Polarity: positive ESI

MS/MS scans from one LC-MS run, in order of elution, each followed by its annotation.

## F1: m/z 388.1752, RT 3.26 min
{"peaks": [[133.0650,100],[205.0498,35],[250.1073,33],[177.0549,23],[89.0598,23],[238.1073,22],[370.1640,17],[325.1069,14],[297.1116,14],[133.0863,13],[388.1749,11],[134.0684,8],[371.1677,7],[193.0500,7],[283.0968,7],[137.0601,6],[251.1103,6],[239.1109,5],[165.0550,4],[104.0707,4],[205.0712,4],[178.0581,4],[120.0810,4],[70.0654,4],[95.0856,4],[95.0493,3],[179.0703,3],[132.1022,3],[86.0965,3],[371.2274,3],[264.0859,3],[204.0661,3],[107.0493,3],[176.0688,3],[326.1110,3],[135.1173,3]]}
Best ion formula, uncertain: C21H26NO6+. Confidence 0.79.
Assigned peaks: 388.1749 = C21H26NO6+ (precursor); 325.1069 = C19H17O5+ (C2H9NO lost); 283.0968 = C17H15O4+; 250.1073 = C13H16NO4+; 238.1073 = C12H16NO4+; 205.0498 = C11H9O4+; 193.0500 = C10H9O4+; 177.0549 = C10H9O3+; 165.0550 = C9H9O3+; 137.0601 = C8H9O2+; 133.0650 = C9H9O+

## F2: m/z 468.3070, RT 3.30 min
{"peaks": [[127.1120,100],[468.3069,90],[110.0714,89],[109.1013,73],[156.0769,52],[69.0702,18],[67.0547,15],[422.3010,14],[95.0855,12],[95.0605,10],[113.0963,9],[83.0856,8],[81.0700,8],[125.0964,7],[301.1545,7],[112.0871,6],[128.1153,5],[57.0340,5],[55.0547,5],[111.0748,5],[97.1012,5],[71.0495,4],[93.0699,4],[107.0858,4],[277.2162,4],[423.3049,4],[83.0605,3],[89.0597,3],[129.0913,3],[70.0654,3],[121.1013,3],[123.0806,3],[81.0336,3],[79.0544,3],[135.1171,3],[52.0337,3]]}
Ion C24H42N3O6+, likely [M+H]+ of C24H41N3O6; structure open. Confidence 0.72.
Assigned peaks: 468.3069 = C24H42N3O6+ (precursor); 422.3010 = C23H40N3O4+ (CH2O2 lost); 156.0769 = C6H10N3O2+; 127.1120 = C8H15O+; 125.0964 = C8H13O+; 113.0963 = C7H13O+; 112.0871 = C5H10N3+; 110.0714 = C5H8N3+; 109.1013 = C8H13+; 107.0858 = C8H11+; 97.1012 = C7H13+; 95.0855 = C7H11+; 95.0605 = C5H7N2+; 93.0699 = C7H9+; 83.0856 = C6H11+; 81.0700 = C6H9+; 71.0495 = C4H7O+; 69.0702 = C5H9+; 67.0547 = C5H7+; 57.0340 = C3H5O+; 55.0547 = C4H7+

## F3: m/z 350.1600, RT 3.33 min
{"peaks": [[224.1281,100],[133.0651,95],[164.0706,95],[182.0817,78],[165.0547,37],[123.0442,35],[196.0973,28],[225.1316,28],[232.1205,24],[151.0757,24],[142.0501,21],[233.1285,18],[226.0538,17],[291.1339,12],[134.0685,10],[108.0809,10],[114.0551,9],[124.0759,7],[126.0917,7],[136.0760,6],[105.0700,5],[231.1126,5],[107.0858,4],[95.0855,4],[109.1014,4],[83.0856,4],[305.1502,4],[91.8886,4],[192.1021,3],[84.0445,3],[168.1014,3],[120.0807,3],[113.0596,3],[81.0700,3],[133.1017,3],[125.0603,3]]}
Ion formula C18H24NO6+; adduct and structure open. Confidence 0.99.
Assigned peaks: 224.1281 = C12H18NO3+; 196.0973 = C10H14NO3+; 182.0817 = C9H12NO3+; 165.0547 = C9H9O3+; 164.0706 = C9H10NO2+; 151.0757 = C9H11O2+; 133.0651 = C9H9O+; 123.0442 = C7H7O2+; 109.1014 = C8H13+; 107.0858 = C8H11+; 105.0700 = C8H9+; 95.0855 = C7H11+

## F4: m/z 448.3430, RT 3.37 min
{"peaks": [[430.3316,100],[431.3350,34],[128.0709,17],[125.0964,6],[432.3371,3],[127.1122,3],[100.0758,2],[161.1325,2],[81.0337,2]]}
Ion formula C27H46NO4+; adduct and structure open. Confidence 1.00.
Assigned peaks: 430.3316 = C27H44NO3+ (H2O lost); 128.0709 = C6H10NO2+; 125.0964 = C8H13O+

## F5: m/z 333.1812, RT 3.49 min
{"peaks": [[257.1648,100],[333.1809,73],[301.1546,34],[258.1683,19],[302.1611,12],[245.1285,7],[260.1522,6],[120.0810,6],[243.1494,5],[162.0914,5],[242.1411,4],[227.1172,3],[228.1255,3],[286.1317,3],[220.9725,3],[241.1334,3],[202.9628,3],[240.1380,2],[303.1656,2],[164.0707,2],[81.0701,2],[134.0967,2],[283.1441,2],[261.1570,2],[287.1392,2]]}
Ion C18H25N2O4+, likely [M+H]+ of C18H24N2O4; structure open. Confidence 0.97.
Assigned peaks: 333.1809 = C18H25N2O4+ (precursor); 301.1546 = C17H21N2O3+ (CH4O lost); 257.1648 = C16H21N2O+ (C2H4O3 lost); 245.1285 = C14H17N2O2+ (C4H8O2 lost); 243.1494 = C15H19N2O+ (C3H6O3 lost); 162.0914 = C10H12NO+; 120.0810 = C8H10N+

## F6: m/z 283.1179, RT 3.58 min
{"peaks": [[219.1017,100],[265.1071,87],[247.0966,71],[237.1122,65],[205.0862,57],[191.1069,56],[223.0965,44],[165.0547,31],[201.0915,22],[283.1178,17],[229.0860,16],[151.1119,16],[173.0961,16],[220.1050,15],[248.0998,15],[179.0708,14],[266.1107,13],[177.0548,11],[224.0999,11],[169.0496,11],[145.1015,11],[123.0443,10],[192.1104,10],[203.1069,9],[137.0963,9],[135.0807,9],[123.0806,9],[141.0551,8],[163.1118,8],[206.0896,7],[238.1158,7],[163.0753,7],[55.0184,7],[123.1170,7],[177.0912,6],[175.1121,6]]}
Ion C14H19O6+, likely [M+H]+ of C14H18O6; structure open. Confidence 0.95.
Assigned peaks: 283.1178 = C14H19O6+ (precursor); 265.1071 = C14H17O5+ (H2O lost); 247.0966 = C14H15O4+ (2 H2O lost); 237.1122 = C13H17O4+ (CH2O2 lost); 229.0860 = C14H13O3+ (3 H2O lost); 223.0965 = C12H15O4+ (C2H4O2 lost); 219.1017 = C13H15O3+ (CH2O2 + H2O lost); 205.0862 = C12H13O3+ (C2H6O3 lost); 203.1069 = C13H15O2+ (CH4O4 lost); 201.0915 = C13H13O2+ (CH6O4 lost); 191.1069 = C12H15O2+ (C2H4O4 lost); 179.0708 = C10H11O3+; 177.0912 = C11H13O2+; 177.0548 = C10H9O3+; 175.1121 = C12H15O+; 173.0961 = C12H13O+; 169.0496 = C8H9O4+; 165.0547 = C9H9O3+; 163.1118 = C11H15O+; 163.0753 = C10H11O2+; 151.1119 = C10H15O+; 145.1015 = C11H13+; 141.0551 = C7H9O3+; 137.0963 = C9H13O+; 135.0807 = C9H11O+; 123.1170 = C9H15+; 123.0806 = C8H11O+; 123.0443 = C7H7O2+; 55.0184 = C3H3O+

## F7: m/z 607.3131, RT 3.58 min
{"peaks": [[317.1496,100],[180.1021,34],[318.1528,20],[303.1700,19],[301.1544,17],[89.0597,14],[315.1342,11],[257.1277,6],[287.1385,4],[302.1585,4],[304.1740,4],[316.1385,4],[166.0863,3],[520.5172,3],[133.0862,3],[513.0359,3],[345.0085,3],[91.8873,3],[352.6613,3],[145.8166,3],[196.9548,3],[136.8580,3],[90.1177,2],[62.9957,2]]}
Ion C33H43N4O7+, likely [M+H]+ of C33H42N4O7; structure open. Confidence 0.97.
Ranked candidates for C33H42N4O7 [M+H]+: C=CC1=C(C)C(Cc2[nH]c(Cc3[nH]c(C=C4NC(=O)C(C)C4CC)c(C)c3CCC(=O)O)c(CC(O)C(=O)O)c2C)NC1=O: 0.08; C=CC1=C(C)C(Cc2[nH]c(Cc3[nH]c(C=C4NC(=O)C(C)C4CCO)c(C)c3CCC(=O)O)c(CCC(=O)O)c2C)NC1=O: 0.04; C=CC1=C(C)C(Cc2[nH]c(Cc3[nH]c(C=C4NC(=O)C(C)C4C(C)O)c(C)c3CCC(=O)O)c(CCC(=O)O)c2C)NC1=O: 0.04; CC=C1C(=O)NC(Cc2[nH]c(Cc3[nH]c(C=C4NC(=O)C(C)C4CC)c(C)c3CCC(=O)O)c(CCC(=O)O)c2C)C1=CO: 0.03; something else: 0.81
Assigned peaks: 317.1496 = C17H21N2O4+; 315.1342 = C17H19N2O4+; 303.1700 = C17H23N2O3+; 301.1544 = C17H21N2O3+; 287.1385 = C16H19N2O3+; 180.1021 = C10H14NO2+

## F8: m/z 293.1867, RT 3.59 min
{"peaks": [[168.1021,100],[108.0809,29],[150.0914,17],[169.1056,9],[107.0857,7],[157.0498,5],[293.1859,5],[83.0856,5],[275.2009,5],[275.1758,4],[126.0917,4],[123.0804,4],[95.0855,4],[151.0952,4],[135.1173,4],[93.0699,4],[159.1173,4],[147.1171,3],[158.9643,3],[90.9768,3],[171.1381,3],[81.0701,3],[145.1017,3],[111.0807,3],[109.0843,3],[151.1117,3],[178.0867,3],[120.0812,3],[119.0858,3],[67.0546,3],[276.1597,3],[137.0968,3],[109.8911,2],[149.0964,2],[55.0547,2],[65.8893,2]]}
Ion formula C16H25N2O3+; adduct and structure open. Confidence 0.98.
Assigned peaks: 293.1859 = C16H25N2O3+ (precursor); 168.1021 = C9H14NO2+; 150.0914 = C9H12NO+; 108.0809 = C7H10N+; 107.0857 = C8H11+; 83.0856 = C6H11+

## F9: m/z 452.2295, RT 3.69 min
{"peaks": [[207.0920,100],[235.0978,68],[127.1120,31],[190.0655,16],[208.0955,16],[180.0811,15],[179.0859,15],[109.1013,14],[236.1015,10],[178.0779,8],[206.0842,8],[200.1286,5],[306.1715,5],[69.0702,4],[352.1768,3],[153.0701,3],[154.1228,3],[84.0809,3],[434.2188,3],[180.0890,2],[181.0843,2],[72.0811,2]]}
C24H29N5O4, [M+H]+: Valeryl-4-hydroxyvalsartan or an isomer (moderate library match). C(CC(=O)N(Cc1ccc(-c2ccccc2-c2nn[nH]n2)cc1)C(C(=O)O)C(C)C)C(C)O.
Assigned peaks: 434.2188 = C24H28N5O3+ (H2O lost); 352.1768 = C19H22N5O2+; 306.1715 = C18H20N5+; 207.0920 = C14H11N2+; 200.1286 = C10H18NO3+; 190.0655 = C14H8N+; 180.0811 = C13H10N+; 179.0859 = C14H11+; 154.1228 = C9H16NO+; 84.0809 = C5H10N+; 72.0811 = C4H10N+

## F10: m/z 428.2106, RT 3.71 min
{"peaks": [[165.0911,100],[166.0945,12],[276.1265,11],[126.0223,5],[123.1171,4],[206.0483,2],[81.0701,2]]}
Ion C21H34NO6S+, likely [M+H]+ of C21H33NO6S; structure open. Confidence 0.91.
Ranked candidates for C21H33NO6S [M+H]+: Cc1c(C)c2c(c(C)c1O)CCC(C)(CCCC(C)C(=O)NCCS(=O)(=O)O)O2 (in silico): 0.23; something else: 0.77
Assigned peaks: 276.1265 = C12H22NO4S+; 165.0911 = C10H13O2+; 126.0223 = C2H8NO3S+; 123.1171 = C9H15+

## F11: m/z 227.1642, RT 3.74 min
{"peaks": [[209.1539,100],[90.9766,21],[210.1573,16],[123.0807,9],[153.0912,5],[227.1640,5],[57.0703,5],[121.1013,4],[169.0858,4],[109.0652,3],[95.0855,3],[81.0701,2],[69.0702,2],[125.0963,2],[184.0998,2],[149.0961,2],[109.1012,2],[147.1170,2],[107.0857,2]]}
Ion formula C13H23O3+; adduct and structure open. Confidence 1.00.
Assigned peaks: 227.1640 = C13H23O3+ (precursor); 209.1539 = C13H21O2+ (H2O lost); 169.0858 = C9H13O3+ (C4H10 lost); 153.0912 = C9H13O2+ (C4H10O lost); 123.0807 = C8H11O+; 121.1013 = C9H13+; 57.0703 = C4H9+

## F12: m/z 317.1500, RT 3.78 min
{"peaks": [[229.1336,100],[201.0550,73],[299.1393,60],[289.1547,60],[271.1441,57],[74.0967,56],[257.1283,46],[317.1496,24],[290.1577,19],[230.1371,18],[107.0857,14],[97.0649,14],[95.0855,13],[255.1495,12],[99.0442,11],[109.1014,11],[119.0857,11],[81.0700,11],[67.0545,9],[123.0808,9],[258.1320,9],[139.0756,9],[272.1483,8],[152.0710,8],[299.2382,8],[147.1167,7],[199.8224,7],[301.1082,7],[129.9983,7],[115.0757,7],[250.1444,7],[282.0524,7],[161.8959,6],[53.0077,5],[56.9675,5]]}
Ion C17H21N2O4+, likely [M+H]+ of C17H20N2O4; structure open. Confidence 0.76.
Assigned peaks: 317.1496 = C17H21N2O4+ (precursor); 299.1393 = C17H19N2O3+ (H2O lost); 289.1547 = C16H21N2O3+ (CO lost); 271.1441 = C16H19N2O2+ (CH2O2 lost); 257.1283 = C15H17N2O2+ (C2H4O2 lost); 255.1495 = C16H19N2O+ (CH2O3 lost); 250.1444 = C14H20NO3+ (C3HNO lost); 229.1336 = C14H17N2O+ (C3H4O3 lost); 201.0550 = C12H9O3+; 152.0710 = C8H10NO2+; 147.1167 = C11H15+; 139.0756 = C8H11O2+; 123.0808 = C8H11O+; 119.0857 = C9H11+; 115.0757 = C6H11O2+; 109.1014 = C8H13+; 107.0857 = C8H11+; 99.0442 = C5H7O2+; 97.0649 = C6H9O+; 95.0855 = C7H11+; 81.0700 = C6H9+; 74.0967 = C4H12N+; 67.0545 = C5H7+

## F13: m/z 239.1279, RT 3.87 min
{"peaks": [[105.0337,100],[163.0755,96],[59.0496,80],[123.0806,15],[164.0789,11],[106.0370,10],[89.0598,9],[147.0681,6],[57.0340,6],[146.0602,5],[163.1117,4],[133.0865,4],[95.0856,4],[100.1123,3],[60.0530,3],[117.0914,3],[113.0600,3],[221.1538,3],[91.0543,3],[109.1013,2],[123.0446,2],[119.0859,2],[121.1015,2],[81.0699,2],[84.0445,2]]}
Ion C13H19O4+, likely [M+H]+ of C13H18O4; structure open. Confidence 0.96.
Ranked candidates for C13H18O4 [M+H]+: 2-[2-(2-methoxyethoxy)ethoxy]-1-phenylethanone, COCCOCCOCC(=O)c1ccccc1: 0.14; 1-(2-hydroxypropoxy)propan-2-yl benzoate, CC(O)COCC(C)OC(=O)c1ccccc1: 0.09; something else: 0.77
Assigned peaks: 163.1117 = C11H15O+ (C2H4O3 lost); 163.0755 = C10H11O2+ (C3H8O2 lost); 123.0806 = C8H11O+; 105.0337 = C7H5O+; 89.0598 = C4H9O2+; 59.0496 = C3H7O+; 57.0340 = C3H5O+

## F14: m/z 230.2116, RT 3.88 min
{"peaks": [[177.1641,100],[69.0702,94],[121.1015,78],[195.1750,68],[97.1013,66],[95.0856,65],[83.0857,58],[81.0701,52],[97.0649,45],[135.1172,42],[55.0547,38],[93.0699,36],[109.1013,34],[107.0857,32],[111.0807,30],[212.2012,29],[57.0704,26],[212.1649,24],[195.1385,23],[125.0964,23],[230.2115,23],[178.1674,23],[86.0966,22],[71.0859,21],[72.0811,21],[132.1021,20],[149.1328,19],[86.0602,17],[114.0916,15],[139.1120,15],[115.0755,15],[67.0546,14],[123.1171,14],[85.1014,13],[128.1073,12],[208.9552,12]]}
Ion formula C13H28NO2+; adduct and structure open. Confidence 0.99.
Assigned peaks: 230.2115 = C13H28NO2+ (precursor); 212.2012 = C13H26NO+ (H2O lost); 195.1750 = C13H23O+ (H2O + NH3 lost); 177.1641 = C13H21+ (2 H2O + NH3 lost); 149.1328 = C11H17+ (C2H11NO2 lost); 135.1172 = C10H15+ (C3H13NO2 lost); 132.1021 = C6H14NO2+ (C7H14 lost); 128.1073 = C7H14NO+; 125.0964 = C8H13O+; 123.1171 = C9H15+; 121.1015 = C9H13+; 115.0755 = C6H11O2+; 114.0916 = C6H12NO+; 111.0807 = C7H11O+; 109.1013 = C8H13+; 107.0857 = C8H11+; 97.1013 = C7H13+; 97.0649 = C6H9O+; 95.0856 = C7H11+; 93.0699 = C7H9+; 86.0966 = C5H12N+; 86.0602 = C4H8NO+; 85.1014 = C6H13+; 83.0857 = C6H11+; 81.0701 = C6H9+; 72.0811 = C4H10N+; 71.0859 = C5H11+; 69.0702 = C5H9+; 67.0546 = C5H7+; 57.0704 = C4H9+; 55.0547 = C4H7+

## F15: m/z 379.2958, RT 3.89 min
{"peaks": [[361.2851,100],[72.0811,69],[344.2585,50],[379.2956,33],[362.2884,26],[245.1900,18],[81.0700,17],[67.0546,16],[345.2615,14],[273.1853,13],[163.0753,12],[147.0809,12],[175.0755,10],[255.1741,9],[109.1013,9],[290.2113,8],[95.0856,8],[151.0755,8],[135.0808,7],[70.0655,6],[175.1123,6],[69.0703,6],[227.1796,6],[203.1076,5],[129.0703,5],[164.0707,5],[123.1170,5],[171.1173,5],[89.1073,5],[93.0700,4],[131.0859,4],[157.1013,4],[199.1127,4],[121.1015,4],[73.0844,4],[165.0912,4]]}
Ion C22H39N2O3+, likely [M+H]+ of C22H38N2O3; structure open. Confidence 0.89.
Assigned peaks: 379.2956 = C22H39N2O3+ (precursor); 361.2851 = C22H37N2O2+ (H2O lost); 344.2585 = C22H34NO2+ (H2O + NH3 lost); 290.2113 = C18H28NO2+ (C4H11NO lost); 245.1900 = C17H25O+; 203.1076 = C13H15O2+; 175.1123 = C12H15O+; 175.0755 = C11H11O2+; 171.1173 = C13H15+; 164.0707 = C9H10NO2+; 163.0753 = C10H11O2+; 157.1013 = C12H13+; 151.0755 = C9H11O2+; 147.0809 = C10H11O+; 135.0808 = C9H11O+; 131.0859 = C10H11+; 129.0703 = C10H9+; 123.1170 = C9H15+; 109.1013 = C8H13+; 95.0856 = C7H11+; 93.0700 = C7H9+; 89.1073 = C4H13N2+; 81.0700 = C6H9+; 72.0811 = C4H10N+; 70.0655 = C4H8N+; 69.0703 = C5H9+; 67.0546 = C5H7+

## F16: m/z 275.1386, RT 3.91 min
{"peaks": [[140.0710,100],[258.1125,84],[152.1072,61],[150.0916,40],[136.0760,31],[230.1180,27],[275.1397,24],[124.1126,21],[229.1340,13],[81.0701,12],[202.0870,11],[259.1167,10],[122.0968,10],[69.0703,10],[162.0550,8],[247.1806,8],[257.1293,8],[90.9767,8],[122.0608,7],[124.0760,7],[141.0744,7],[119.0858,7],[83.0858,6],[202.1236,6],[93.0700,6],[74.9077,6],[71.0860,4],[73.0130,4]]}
Formula only (level 4): C15H18N2O3, [M+H]+.
Assigned peaks: 275.1397 = C15H19N2O3+ (precursor); 258.1125 = C15H16NO3+ (NH3 lost); 257.1293 = C15H17N2O2+ (H2O lost); 230.1180 = C14H16NO2+ (CH3NO lost); 229.1340 = C14H17N2O+ (CH2O2 lost); 202.1236 = C13H16NO+ (C2H3NO2 lost); 202.0870 = C12H12NO2+ (C3H7NO lost); 162.0550 = C9H8NO2+; 152.1072 = C9H14NO+; 150.0916 = C9H12NO+; 140.0710 = C7H10NO2+; 136.0760 = C8H10NO+; 124.1126 = C8H14N+; 124.0760 = C7H10NO+; 122.0968 = C8H12N+; 122.0608 = C7H8NO+; 119.0858 = C9H11+; 93.0700 = C7H9+; 83.0858 = C6H11+; 81.0701 = C6H9+; 71.0860 = C5H11+; 69.0703 = C5H9+

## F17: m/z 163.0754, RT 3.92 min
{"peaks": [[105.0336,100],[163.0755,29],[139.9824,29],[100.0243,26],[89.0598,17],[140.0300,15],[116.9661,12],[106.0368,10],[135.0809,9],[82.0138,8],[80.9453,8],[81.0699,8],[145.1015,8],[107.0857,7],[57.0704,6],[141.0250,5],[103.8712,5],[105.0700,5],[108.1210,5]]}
Ion formula C10H11O2+; adduct and structure open. May be an in-source fragment. Confidence 0.98.
Assigned peaks: 163.0755 = C10H11O2+ (precursor); 135.0809 = C9H11O+ (CO lost); 107.0857 = C8H11+ (C2O2 lost); 105.0700 = C8H9+ (C2H2O2 lost); 105.0336 = C7H5O+ (C3H6O lost); 81.0699 = C6H9+ (C4H2O2 lost)

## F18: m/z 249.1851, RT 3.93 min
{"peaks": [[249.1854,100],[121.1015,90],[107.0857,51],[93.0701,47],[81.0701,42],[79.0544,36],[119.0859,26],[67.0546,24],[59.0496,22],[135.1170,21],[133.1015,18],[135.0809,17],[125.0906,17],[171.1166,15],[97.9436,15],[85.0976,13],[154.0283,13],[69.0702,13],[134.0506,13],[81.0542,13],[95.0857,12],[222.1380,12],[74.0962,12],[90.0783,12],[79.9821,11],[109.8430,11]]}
Ion formula C16H25O2+; adduct and structure open. Confidence 1.00.
Assigned peaks: 249.1854 = C16H25O2+ (precursor); 171.1166 = C13H15+ (C3H10O2 lost); 135.1170 = C10H15+; 135.0809 = C9H11O+; 133.1015 = C10H13+; 121.1015 = C9H13+; 119.0859 = C9H11+; 107.0857 = C8H11+; 95.0857 = C7H11+; 93.0701 = C7H9+; 81.0701 = C6H9+; 79.0544 = C6H7+; 69.0702 = C5H9+; 67.0546 = C5H7+; 59.0496 = C3H7O+
